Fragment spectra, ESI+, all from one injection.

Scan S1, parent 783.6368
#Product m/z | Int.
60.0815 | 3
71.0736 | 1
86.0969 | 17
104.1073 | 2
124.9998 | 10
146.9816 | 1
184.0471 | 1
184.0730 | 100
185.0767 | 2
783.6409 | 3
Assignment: SM 40:3;O2, C45H87N2O6P, [M+H]+; sphingomyelin by its class-specific fragments. Retention 14.8 min.
Peak assignments: m/z 783.6409 C45H88N2O6P+ precursor; m/z 184.0730 C5H15NO4P+; m/z 124.9998 C2H6O4P+; m/z 86.0969 C5H12N+

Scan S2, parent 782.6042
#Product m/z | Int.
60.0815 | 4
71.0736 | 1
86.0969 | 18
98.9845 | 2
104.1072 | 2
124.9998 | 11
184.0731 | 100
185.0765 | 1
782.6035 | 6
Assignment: Ion formula probably C45H85NO7P+. Retention 14.8 min.
Peak assignments: m/z 782.6035 C45H85NO7P+ precursor; m/z 184.0731 C5H15NO4P+; m/z 124.9998 C2H6O4P+; m/z 86.0969 C5H12N+

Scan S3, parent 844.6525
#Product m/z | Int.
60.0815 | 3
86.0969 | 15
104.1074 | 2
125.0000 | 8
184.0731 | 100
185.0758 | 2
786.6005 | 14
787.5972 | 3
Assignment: Unassigned. Retention 14.9 min.

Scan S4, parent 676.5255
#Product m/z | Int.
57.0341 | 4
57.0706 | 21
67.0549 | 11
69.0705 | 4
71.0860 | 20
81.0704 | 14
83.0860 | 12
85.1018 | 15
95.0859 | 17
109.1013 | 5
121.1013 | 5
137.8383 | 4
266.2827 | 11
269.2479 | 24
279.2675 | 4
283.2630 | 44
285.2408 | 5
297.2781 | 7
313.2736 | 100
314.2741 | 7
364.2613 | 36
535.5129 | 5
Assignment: Likely formula C37H74NO7P ([M+H]+, ion C37H75NO7P+). Likely class: Glycerophospholipids. Retention 15.2 min.
Peak assignments: m/z 364.2613 C18H39NO4P+; m/z 313.2736 C19H37O3+; m/z 283.2630 C18H35O2+; m/z 269.2479 C17H33O2+; m/z 121.1013 C9H13+; m/z 109.1013 C8H13+; m/z 95.0859 C7H11+; m/z 85.1018 C6H13+; m/z 83.0860 C6H11+; m/z 81.0704 C6H9+; m/z 71.0860 C5H11+; m/z 69.0705 C5H9+; m/z 67.0549 C5H7+; m/z 57.0706 C4H9+

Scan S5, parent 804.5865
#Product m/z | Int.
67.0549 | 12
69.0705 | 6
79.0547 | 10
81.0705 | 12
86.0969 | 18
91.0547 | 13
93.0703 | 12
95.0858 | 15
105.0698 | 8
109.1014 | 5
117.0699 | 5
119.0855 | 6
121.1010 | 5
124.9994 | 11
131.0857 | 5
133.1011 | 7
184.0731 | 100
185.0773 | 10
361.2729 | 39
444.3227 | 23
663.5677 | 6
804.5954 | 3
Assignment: The ion is best explained as C47H83NO7P+. Retention 15.3 min.
Peak assignments: m/z 804.5954 C47H83NO7P+ precursor; m/z 184.0731 C5H15NO4P+; m/z 133.1011 C10H13+; m/z 131.0857 C10H11+; m/z 124.9994 C2H6O4P+; m/z 121.1010 C9H13+; m/z 119.0855 C9H11+; m/z 117.0699 C9H9+; m/z 109.1014 C8H13+; m/z 105.0698 C8H9+; m/z 95.0858 C7H11+; m/z 93.0703 C7H9+; m/z 91.0547 C7H7+; m/z 86.0969 C5H12N+; m/z 81.0705 C6H9+; m/z 79.0547 C6H7+; m/z 69.0705 C5H9+; m/z 67.0549 C5H7+

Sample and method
Acquired on: Q-Exactive MS
Study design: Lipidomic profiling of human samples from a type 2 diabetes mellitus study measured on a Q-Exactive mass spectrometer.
This injection: run type: pooled QC
Project: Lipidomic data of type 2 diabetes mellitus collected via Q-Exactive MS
